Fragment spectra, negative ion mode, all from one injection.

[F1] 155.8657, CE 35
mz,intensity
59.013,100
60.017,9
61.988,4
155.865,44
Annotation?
Unassigned. Retention 5.7 min.

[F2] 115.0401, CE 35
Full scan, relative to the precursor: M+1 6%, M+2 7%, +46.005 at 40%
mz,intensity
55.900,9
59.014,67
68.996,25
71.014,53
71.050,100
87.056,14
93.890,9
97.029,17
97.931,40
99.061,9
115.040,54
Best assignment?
The ion is C5H7O3-. Estimated probability 1.00. Retention 5.5 min.
Annotated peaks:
- 115.040 precursor
- 97.029 C5H5O2- loss of H2O
- 71.050 C4H7O- loss of CO2
- 71.014 C3H3O2- loss of C2H4O
- 59.014 C2H3O2- loss of C3H4O

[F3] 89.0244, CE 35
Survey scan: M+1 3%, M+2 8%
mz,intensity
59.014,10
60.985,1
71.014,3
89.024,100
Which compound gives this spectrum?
Likely formula C3H6O3 ([M-H]-, ion C3H5O3-). Estimated probability 0.93. Retention 5.7 min.
Structure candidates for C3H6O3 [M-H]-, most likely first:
- Dihydroxyacetone, O=C(CO)CO 0.36
- cyclopropane-1,1,2-triol, OC1CC1(O)O 0.11
- 3-(hydroxymethyl)oxiran-2-ol, OCC1OC1O 0.09
- 2-(hydroxymethyl)oxiran-2-ol, OCC1(O)CO1 0.06
- other 0.38
Annotated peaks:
- 89.024 precursor
- 71.014 C3H3O2- loss of H2O
- 59.014 C2H3O2- loss of CH2O

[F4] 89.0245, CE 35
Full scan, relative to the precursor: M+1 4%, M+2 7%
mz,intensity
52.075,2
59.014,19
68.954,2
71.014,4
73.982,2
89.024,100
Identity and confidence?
Likely formula C3H6O3 ([M-H]-, ion C3H5O3-). Estimated probability 0.92. Retention 5.6 min.
Structure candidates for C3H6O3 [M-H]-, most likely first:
- Dihydroxyacetone, O=C(CO)CO 0.32
- 3-hydroxypropionic acid, O=C(O)CCO 0.08
- 3-(hydroxymethyl)oxiran-2-ol, OCC1OC1O 0.04
- other 0.56
Annotated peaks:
- 89.024 precursor
- 71.014 C3H3O2- loss of H2O
- 59.014 C2H3O2- loss of CH2O

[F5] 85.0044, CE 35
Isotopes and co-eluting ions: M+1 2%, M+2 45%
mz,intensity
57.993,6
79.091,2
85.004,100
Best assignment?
Likely formula C2H2N2O2 ([M-H]-, ion C2HN2O2-). Estimated probability 0.94. Retention 5.6 min.
Annotated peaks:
- 85.004 precursor
- 57.993 CNO2- loss of HCN

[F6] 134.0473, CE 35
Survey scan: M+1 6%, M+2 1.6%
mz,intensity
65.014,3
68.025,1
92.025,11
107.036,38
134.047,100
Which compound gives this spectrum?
[M-H]- of Adenine (C5H5N5); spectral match. Nc1ncnc2[nH]cnc12. Retention 5.4 min.
Annotated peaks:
- 134.047 precursor
- 107.036 C4H3N4- loss of HCN
- 92.025 C4H2N3- loss of CH2N2
- 65.014 C3HN2- loss of C2H3N3

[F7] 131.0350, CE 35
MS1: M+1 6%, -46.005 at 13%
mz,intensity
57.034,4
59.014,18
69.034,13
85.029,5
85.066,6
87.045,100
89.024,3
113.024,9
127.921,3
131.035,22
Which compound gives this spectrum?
The ion is C5H7O4-. Estimated probability 1.00. Retention 5.5 min.
Annotated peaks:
- 131.035 precursor
- 113.024 C5H5O3- loss of H2O
- 87.045 C4H7O2- loss of CO2
- 85.029 C4H5O2- loss of CH2O2
- 69.034 C4H5O- loss of CH2O3
- 59.014 C2H3O2- loss of C3H4O2
- 57.034 C3H5O- loss of C2H2O3

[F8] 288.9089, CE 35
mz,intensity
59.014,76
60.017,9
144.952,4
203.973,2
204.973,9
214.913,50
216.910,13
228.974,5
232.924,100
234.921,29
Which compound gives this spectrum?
No confident match or formula. Retention 5.8 min.

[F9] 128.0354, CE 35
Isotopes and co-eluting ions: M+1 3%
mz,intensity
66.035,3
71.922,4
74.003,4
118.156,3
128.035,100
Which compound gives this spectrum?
The ion is C5H6NO3-. Estimated probability 0.96. Retention 5.8 min.
Annotated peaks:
- 128.035 precursor
- 66.035 C4H4N- loss of CH2O3

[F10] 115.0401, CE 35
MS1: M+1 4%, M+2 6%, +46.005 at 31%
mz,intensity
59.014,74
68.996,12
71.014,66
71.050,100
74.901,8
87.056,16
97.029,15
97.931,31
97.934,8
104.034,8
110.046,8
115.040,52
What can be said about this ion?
The ion is C5H7O3-. Estimated probability 1.00. Retention 5.4 min.
Annotated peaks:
- 115.040 precursor
- 97.029 C5H5O2- loss of H2O
- 71.050 C4H7O- loss of CO2
- 71.014 C3H3O2- loss of C2H4O
- 59.014 C2H3O2- loss of C3H4O

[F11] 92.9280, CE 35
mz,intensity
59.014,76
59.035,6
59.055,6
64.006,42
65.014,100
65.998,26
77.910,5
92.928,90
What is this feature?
No confident match or formula. Retention 5.8 min.

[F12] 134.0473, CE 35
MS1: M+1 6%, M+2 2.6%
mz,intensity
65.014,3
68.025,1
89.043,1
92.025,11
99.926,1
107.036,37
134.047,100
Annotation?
The ion is C5H4N5-. Estimated probability 1.00. Retention 5.6 min.
Annotated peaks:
- 134.047 precursor
- 107.036 C4H3N4- loss of HCN
- 92.025 C4H2N3- loss of CH2N2
- 65.014 C3HN2- loss of C2H3N3

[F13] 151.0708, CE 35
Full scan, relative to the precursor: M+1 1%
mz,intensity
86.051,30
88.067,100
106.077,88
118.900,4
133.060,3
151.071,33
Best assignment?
Unknown. Retention 5.5 min.

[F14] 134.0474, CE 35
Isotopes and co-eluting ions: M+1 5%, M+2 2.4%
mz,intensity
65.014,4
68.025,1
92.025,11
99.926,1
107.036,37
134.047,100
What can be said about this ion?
The ion is C5H4N5-. Estimated probability 1.00. Retention 5.5 min.
Annotated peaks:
- 134.047 precursor
- 107.036 C4H3N4- loss of HCN
- 92.025 C4H2N3- loss of CH2N2
- 65.014 C3HN2- loss of C2H3N3

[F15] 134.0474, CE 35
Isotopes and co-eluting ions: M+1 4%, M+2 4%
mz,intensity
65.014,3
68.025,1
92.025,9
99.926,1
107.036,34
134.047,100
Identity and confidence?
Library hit: Adenine; C5H5N5; [M-H]-; Nc1ncnc2[nH]cnc12. Belongs to Organoheterocyclic compounds > Imidazopyrimidines. Retention 5.5 min.
Annotated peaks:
- 134.047 precursor
- 107.036 C4H3N4- loss of HCN
- 92.025 C4H2N3- loss of CH2N2
- 65.014 C3HN2- loss of C2H3N3

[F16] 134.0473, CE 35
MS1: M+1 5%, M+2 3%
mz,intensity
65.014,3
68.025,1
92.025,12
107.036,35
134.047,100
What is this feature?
Best structure, with high confidence: Adenine, Nc1nc[nH]c2ncnc1-2 (C5H5N5, [M-H]-). Estimated probability 0.95. Retention 5.8 min.
Structure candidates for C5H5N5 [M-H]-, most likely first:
- Adenine, Nc1nc[nH]c2ncnc1-2 0.95
- other 0.05
Annotated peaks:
- 134.047 precursor
- 107.036 C4H3N4- loss of HCN
- 92.025 C4H2N3- loss of CH2N2
- 65.014 C3HN2- loss of C2H3N3

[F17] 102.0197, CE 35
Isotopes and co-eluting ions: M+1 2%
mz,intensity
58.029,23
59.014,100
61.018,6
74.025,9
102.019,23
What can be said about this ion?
Likely formula C3H5NO3 ([M-H]-, ion C3H4NO3-). Estimated probability 0.98. Retention 5.4 min.
Structure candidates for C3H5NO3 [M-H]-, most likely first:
- N-formyl-N-hydroxyacetamide, CC(=O)N(O)C=O 0.15
- N-formylglycine, O=CNCC(=O)O 0.09
- 3-hydroxy-2-oxopropanamide, NC(=O)C(=O)CO (in silico) 0.03
- other 0.73
Annotated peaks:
- 102.019 precursor
- 74.025 C2H4NO2- loss of CO
- 59.014 C2H3O2- loss of HNCO
- 58.029 C2H4NO- loss of CO2

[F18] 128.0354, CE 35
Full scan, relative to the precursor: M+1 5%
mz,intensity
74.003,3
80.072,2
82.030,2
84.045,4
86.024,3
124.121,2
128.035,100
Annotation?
The ion is C5H6NO3-. Likely class: Carboxylic acids and derivatives. Estimated probability 1.00. Retention 5.4 min.
Annotated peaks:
- 128.035 precursor
- 86.024 C3H4NO2- loss of C2H2O
- 84.045 C4H6NO- loss of CO2
- 82.030 C4H4NO- loss of CH2O2

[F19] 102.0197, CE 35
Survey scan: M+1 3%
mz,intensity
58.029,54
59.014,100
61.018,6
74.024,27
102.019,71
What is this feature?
Likely formula C3H5NO3 ([M-H]-, ion C3H4NO3-). Estimated probability 0.98. Retention 5.5 min.
Structure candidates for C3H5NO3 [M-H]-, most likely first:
- N-formyl-N-hydroxyacetamide, CC(=O)N(O)C=O 0.15
- N-formylglycine, O=CNCC(=O)O 0.09
- 3-hydroxy-2-oxopropanamide, NC(=O)C(=O)CO (in silico) 0.03
- other 0.73
Annotated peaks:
- 102.019 precursor
- 74.024 C2H4NO2- loss of CO
- 59.014 C2H3O2- loss of HNCO
- 58.029 C2H4NO- loss of CO2

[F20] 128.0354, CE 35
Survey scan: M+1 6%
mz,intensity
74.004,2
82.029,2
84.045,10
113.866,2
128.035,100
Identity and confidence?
The ion is C5H6NO3-. Estimated probability 0.99. Retention 5.6 min.
Annotated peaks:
- 128.035 precursor
- 84.045 C4H6NO- loss of CO2
- 82.029 C4H4NO- loss of CH2O2

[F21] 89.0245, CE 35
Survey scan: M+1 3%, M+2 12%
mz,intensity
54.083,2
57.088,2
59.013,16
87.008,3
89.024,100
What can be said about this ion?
Likely formula C3H6O3 ([M-H]-, ion C3H5O3-). Estimated probability 0.91. Retention 5.5 min.
Structure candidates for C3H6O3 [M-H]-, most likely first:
- Methoxyacetic acid, COCC(=O)O 0.30
- 3-hydroxypropionic acid, O=C(O)CCO 0.10
- Dihydroxyacetone, O=C(CO)CO 0.09
- other 0.51
Annotated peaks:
- 89.024 precursor
- 59.013 C2H3O2- loss of CH2O

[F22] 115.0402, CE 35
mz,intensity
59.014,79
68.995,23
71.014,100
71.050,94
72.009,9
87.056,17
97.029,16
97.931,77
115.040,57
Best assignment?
The ion is C5H7O3-. Estimated probability 1.00. Retention 5.8 min.
Annotated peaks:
- 115.040 precursor
- 97.029 C5H5O2- loss of H2O
- 71.050 C4H7O- loss of CO2
- 71.014 C3H3O2- loss of C2H4O
- 59.014 C2H3O2- loss of C3H4O

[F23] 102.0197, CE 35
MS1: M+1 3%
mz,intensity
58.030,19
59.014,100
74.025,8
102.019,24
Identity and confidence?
Likely formula C3H5NO3 ([M-H]-, ion C3H4NO3-). Estimated probability 0.99. Retention 5.4 min.
Structure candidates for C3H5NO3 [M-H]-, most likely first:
- N-formyl-N-hydroxyacetamide, CC(=O)N(O)C=O 0.15
- N-formylglycine, O=CNCC(=O)O 0.09
- 3-hydroxy-2-oxopropanamide, NC(=O)C(=O)CO (in silico) 0.03
- other 0.73
Annotated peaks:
- 102.019 precursor
- 74.025 C2H4NO2- loss of CO
- 59.014 C2H3O2- loss of HNCO
- 58.030 C2H4NO- loss of CO2

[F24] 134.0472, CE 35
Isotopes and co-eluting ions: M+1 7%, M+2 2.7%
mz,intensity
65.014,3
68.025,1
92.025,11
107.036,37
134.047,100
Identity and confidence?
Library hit: Adenine; C5H5N5; [M-H]-; c12nc[nH]c1ncnc2N. Retention 5.9 min.
Annotated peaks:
- 134.047 precursor
- 107.036 C4H3N4- loss of HCN
- 92.025 C4H2N3- loss of CH2N2
- 65.014 C3HN2- loss of C2H3N3

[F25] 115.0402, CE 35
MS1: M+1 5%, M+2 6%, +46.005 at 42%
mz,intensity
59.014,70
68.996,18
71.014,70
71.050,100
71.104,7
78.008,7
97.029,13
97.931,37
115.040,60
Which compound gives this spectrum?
The ion is C5H7O3-. Estimated probability 1.00. Retention 5.6 min.
Annotated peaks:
- 115.040 precursor
- 97.029 C5H5O2- loss of H2O
- 71.050 C4H7O- loss of CO2
- 71.014 C3H3O2- loss of C2H4O
- 59.014 C2H3O2- loss of C3H4O

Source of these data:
Species: Homo sapiens
Instrument: Thermo Orbitrap Fusion Lumos Tribrid
Clinical group: leukemia
Method: HILIC negative mode
Material: pre-infusion CD19 CAR-T cells
Sample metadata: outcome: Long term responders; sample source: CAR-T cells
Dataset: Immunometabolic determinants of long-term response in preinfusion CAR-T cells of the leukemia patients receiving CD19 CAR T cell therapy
